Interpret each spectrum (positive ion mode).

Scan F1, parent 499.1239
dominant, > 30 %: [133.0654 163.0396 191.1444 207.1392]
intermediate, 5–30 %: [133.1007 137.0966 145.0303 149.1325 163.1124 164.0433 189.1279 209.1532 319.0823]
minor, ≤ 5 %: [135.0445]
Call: Composition C25H23O11+; not identified further. (p = 1.00). Elutes at 4.0 min.
Candidates, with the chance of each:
- 1,4-Dicaffeoylquinic acid, O=C(C=Cc1ccc(O)c(O)c1)OC1C(O)CC(OC(=O)C=Cc2ccc(O)c(O)c2)(C(=O)O)CC1O as [M+H-H2O]+, p=0.11
- Isochlorogenic acid A, O=C(C=Cc1ccc(O)c(O)c1)OC1CC(O)(C(=O)O)CC(OC(=O)C=Cc2ccc(O)c(O)c2)C1O as [M+H-H2O]+, p=0.09
- Cynarin, O=C(C=Cc1ccc(O)c(O)c1)OC1CC(OC(=O)C=Cc2ccc(O)c(O)c2)(C(=O)O)CC(O)C1O as [M+H-H2O]+, p=0.06
- 3,4-di-O-caffeoylquinic acid, O=C(C=Cc1ccc(O)c(O)c1)OC1CC(O)(C(=O)O)CC(O)C1OC(=O)C=Cc1ccc(O)c(O)c1 as [M+H-H2O]+, p=0.06
- 3,4-Dicaffeoyl-1,5-quinolactone, O=C(C=Cc1ccc(O)c(O)c1)OC1CC2(O)CC(OC2=O)C1OC(=O)C=Cc1ccc(O)c(O)c1 as [M+H]+, p=0.06
- not listed, p=0.62
Peak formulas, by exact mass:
- 133.0654: C9H9O+
- 133.1007: C10H13+
- 135.0445: C8H7O2+
- 137.0966: C9H13O+
- 145.0303: C9H5O2+
- 163.0396: C9H7O3+
- 163.1124: C11H15O+
- 189.1279: C13H17O+
- 319.0823: C16H15O7+

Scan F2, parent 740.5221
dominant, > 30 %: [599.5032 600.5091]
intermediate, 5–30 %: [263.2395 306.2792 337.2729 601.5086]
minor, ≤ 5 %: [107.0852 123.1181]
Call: PE 36:4, C41H74NO8P, [M+H]+; phosphatidylethanolamine by its class-specific fragments. Elutes at 7.9 min.
Peak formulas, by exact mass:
- 123.1181: C9H15+
- 263.2395: C18H31O+
- 306.2792: C20H36NO+
- 337.2729: C21H37O3+
- 599.5032: C39H67O4+

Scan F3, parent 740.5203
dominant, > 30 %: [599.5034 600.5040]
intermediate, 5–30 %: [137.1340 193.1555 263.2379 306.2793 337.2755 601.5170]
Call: Level 3: PE 36:4 | C41H74NO8P | [M+H]+. Elutes at 7.5 min.
Peak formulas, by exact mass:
- 137.1340: C10H17+
- 263.2379: C18H31O+
- 306.2793: C20H36NO+
- 337.2755: C21H37O3+
- 599.5034: C39H67O4+

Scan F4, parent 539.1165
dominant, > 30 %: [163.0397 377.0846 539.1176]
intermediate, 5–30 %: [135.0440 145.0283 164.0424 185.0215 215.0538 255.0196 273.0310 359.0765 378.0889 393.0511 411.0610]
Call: [M+Na]+ of C25H24O12: Isochlorogenic acid A, O=C(C=Cc1ccc(O)c(O)c1)OC1CC(O)(C(=O)O)CC(OC(=O)C=Cc2ccc(O)c(O)c2)C1O, or an isomer much like it. (p = 0.98). Elutes at 4.0 min.
Candidates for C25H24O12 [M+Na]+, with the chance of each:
- Isochlorogenic acid A, O=C(C=Cc1ccc(O)c(O)c1)OC1CC(O)(C(=O)O)CC(OC(=O)C=Cc2ccc(O)c(O)c2)C1O, p=0.28
- O=C(C=Cc1ccc(O)c(O)c1)OC1CC(OC(=O)C=Cc2ccc(O)c(O)c2)C(O)C(O)(C(=O)O)C1, p=0.12
- 1,4-Dicaffeoylquinic acid, O=C(C=Cc1ccc(O)c(O)c1)OC1C(O)CC(OC(=O)C=Cc2ccc(O)c(O)c2)(C(=O)O)CC1O, p=0.09
- O=C(C=Cc1ccc(O)c(O)c1)OC1CCC(OC(=O)C=Cc2ccc(O)c(O)c2)(C(=O)O)C(O)C1O, p=0.06
- O=C(C=Cc1ccc(O)c(O)c1)OC1CC(O)(C(=O)O)CC(O)C1OC(=O)C=Cc1cccc(O)c1O, p=0.05
- not listed, p=0.40
Peak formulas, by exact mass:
- 163.0397: C9H7O3+
- 185.0215: C9H6NaO3+
- 215.0538: C7H12NaO6+
- 393.0511: C17H13O11+
- 539.1176: C25H24NaO12+ precursor

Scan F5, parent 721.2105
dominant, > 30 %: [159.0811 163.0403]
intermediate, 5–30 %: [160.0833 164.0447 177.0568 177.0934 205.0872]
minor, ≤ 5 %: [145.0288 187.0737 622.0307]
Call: No confident match or formula. Elutes at 4.9 min.

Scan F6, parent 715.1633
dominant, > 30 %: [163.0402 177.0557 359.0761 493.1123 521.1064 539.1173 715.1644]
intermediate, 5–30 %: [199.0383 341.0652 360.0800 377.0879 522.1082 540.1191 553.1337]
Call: Ion C35H32NaO15+, likely [M+Na]+ of C35H32O15; structure open. (p = 0.96). Elutes at 4.5 min.
Candidates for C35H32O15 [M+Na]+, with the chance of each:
- COc1cc(C=CC(=O)OC2C(OC(=O)C=Cc3ccc(O)c(O)c3)CC(O)(C(=O)O)CC2OC(=O)C=Cc2ccc(O)c(O)c2)ccc1O, p=0.10
- COc1cc(C=CC(=O)OC2(C(=O)O)CC(O)C(OC(=O)C=Cc3ccc(O)c(O)c3)C(OC(=O)C=Cc3ccc(O)c(O)c3)C2)ccc1O (in silico), p=0.08
- COc1cc(C=CC(=O)OC2CC(O)(C(=O)O)CC(OC(=O)C=Cc3ccc(O)c(O)c3)C2OC(=O)C=Cc2ccc(O)c(O)c2)ccc1O (in silico), p=0.04
- not listed, p=0.78
Peak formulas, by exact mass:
- 163.0402: C9H7O3+
- 177.0557: C10H9O3+
- 715.1644: C35H32NaO15+ precursor

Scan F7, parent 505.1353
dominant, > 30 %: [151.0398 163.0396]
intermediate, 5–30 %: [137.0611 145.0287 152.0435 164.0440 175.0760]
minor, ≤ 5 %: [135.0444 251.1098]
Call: Composition C24H25O12+; not identified further. (p = 0.95). Elutes at 4.1 min.
Peak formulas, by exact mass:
- 135.0444: C8H7O2+
- 137.0611: C8H9O2+
- 145.0287: C9H5O2+
- 151.0398: C8H7O3+
- 163.0396: C9H7O3+
- 175.0760: C11H11O2+
- 251.1098: C17H15O2+

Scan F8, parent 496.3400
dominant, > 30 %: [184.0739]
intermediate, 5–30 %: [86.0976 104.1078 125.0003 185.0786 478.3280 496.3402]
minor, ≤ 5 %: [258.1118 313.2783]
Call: Fragments are those of a lysophosphatidylcholine. Mass fits LPC 16:0, C24H50NO7P, as [M+H]+. Elutes at 7.0 min.
Peak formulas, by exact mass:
- 86.0976: C5H12N+
- 104.1078: C5H14NO+
- 125.0003: C2H6O4P+
- 184.0739: C5H15NO4P+
- 478.3280: C24H49NO6P+ (loss of H2O)
- 496.3402: C24H51NO7P+ precursor

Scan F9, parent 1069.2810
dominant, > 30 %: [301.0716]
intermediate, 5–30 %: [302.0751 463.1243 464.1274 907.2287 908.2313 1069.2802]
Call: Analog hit: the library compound | COc1cc(-c2[o+]c3cccc(OC4OC(CO)C(O)C(O)C4O)c3cc2OC2OC(COC3OC(C)C(OC(=O)C=Cc4ccc(O)cc4)C(O)C3O)C(O)C(O)C2O)cc(O)c1O | [M]+ | delta +152.0110 | +C7H4O4. That gives C50H53O26+. Elutes at 3.8 min.
Peak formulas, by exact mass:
- 301.0716: C16H13O6+
- 907.2287: C44H43O21+
- 1069.2802: C50H53O26+ precursor

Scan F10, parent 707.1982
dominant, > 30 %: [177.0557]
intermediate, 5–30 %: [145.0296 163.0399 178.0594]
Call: Composition C36H35O15+; not identified further. (p = 0.96). Elutes at 4.8 min.
Peak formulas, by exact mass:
- 145.0296: C9H5O2+
- 163.0399: C9H7O3+
- 177.0557: C10H9O3+

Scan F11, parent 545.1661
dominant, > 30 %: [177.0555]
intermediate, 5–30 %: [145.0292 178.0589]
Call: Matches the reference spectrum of 4,5-Diferuloylquinic acid. Formula C27H28O12, ion [M+H]+, structure COc1cc(C=CC(=O)OC2CC(O)(C(=O)O)CC(O)C2OC(=O)C=Cc2ccc(O)c(OC)c2)ccc1O. Class: Organooxygen compounds. Elutes at 4.6 min.
Peak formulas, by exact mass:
- 145.0292: C9H5O2+
- 177.0555: C10H9O3+ feruloyl acylium

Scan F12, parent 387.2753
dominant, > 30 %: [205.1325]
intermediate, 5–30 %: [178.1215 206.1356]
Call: Composition C20H36N4NaO2+; not identified further. (p = 0.98). Elutes at 4.1 min.
Peak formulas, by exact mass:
- 178.1215: C9H17NNaO+

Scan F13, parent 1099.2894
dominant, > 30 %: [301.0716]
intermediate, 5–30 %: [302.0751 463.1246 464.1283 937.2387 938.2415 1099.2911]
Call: Not annotated. Elutes at 3.8 min.

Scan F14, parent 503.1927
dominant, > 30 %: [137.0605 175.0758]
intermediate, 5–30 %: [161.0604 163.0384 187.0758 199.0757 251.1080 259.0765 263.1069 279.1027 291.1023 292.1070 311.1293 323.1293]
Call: [M+H-H2O]+, C26H32O11, COc1cc(C2Oc3c(OC)cc(C=CCO)cc3C2CO)ccc1OC1OC(CO)C(O)C(O)C1O, Dehydrodiconiferyl alcohol 4-O-beta-D-glucopyranoside [level 2] No standard was run, so an isomer is possible. Elutes at 4.0 min.
Peak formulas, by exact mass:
- 137.0605: C8H9O2+
- 161.0604: C10H9O2+
- 175.0758: C11H11O2+
- 187.0758: C12H11O2+
- 199.0757: C13H11O2+
- 251.1080: C17H15O2+
- 259.0765: C18H11O2+
- 263.1069: C18H15O2+
- 279.1027: C18H15O3+
- 291.1023: C19H15O3+
- 311.1293: C19H19O4+
- 323.1293: C20H19O4+

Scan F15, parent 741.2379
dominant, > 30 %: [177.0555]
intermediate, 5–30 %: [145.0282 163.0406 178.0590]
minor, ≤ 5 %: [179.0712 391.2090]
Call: Unknown. Elutes at 4.6 min.

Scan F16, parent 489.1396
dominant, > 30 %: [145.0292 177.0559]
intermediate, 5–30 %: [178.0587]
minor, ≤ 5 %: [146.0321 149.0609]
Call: Composition C24H25O11+; not identified further. (p = 0.96). Elutes at 4.4 min.
Peak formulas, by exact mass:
- 145.0292: C9H5O2+
- 177.0559: C10H9O3+

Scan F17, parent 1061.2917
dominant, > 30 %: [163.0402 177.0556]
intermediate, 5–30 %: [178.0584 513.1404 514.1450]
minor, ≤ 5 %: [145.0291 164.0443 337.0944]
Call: Composition C52H53O24+; not identified further. (p = 0.97). Elutes at 4.3 min.
Candidates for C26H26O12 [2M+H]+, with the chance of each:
- 4-Caffeoyl-5-feruloylquinic acid, COc1cc(C=CC(=O)OC2CC(O)(C(=O)O)CC(O)C2OC(=O)C=Cc2ccc(O)c(O)c2)ccc1O, p=0.07
- COc1cc(C=CC(=O)OC2C(O)CC(O)(C(=O)O)CC2OC(=O)C=Cc2ccc(O)c(O)c2)ccc1O, p=0.05
- not listed, p=0.88
Peak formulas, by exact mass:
- 163.0402: C9H7O3+
- 177.0556: C10H9O3+

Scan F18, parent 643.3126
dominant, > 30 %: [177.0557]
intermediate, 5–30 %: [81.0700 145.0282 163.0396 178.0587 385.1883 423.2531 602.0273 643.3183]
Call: Unassigned. Elutes at 4.7 min.

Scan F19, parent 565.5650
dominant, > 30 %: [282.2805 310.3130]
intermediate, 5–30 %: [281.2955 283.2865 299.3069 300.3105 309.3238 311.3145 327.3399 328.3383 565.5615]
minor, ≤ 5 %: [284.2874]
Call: Ion C36H73N2O2+, likely [M+H]+ of C36H72N2O2; structure open. Likely class: Fatty Acyls. (p = 0.99). Elutes at 8.9 min.
Candidates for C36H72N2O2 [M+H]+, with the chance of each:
- N-[2-(hexadecanoylamino)ethyl]octadecanamide, CCCCCCCCCCCCCCCCCC(=O)NCCNC(=O)CCCCCCCCCCCCCCC, p=0.52
- not listed, p=0.48
Peak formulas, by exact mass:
- 281.2955: C18H37N2+
- 282.2805: C18H36NO+
- 299.3069: C18H39N2O+
- 310.3130: C20H40NO+
- 327.3399: C20H43N2O+

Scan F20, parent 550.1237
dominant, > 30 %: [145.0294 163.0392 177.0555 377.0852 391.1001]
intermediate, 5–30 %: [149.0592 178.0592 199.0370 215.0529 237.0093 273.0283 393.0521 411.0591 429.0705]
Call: No annotation. Elutes at 4.3 min.

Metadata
Source given for the study: food metagenome
Mass spectrometer: maXis
Preparation in this study: Standard ethanol extraction of food; C18 reversed-phase UHPLC, Bruker maXis Impact QTOF, positive polarity LC-MS/MS.
Method: C18 UHPLC, positive mode, maXis Impact
Extract: ethanol
Material: Sweet_potato_raw
Data set: GFOP - Food - plate26 fruit/veg mixed
Tags: GFOP, food, fruit, mixed foods
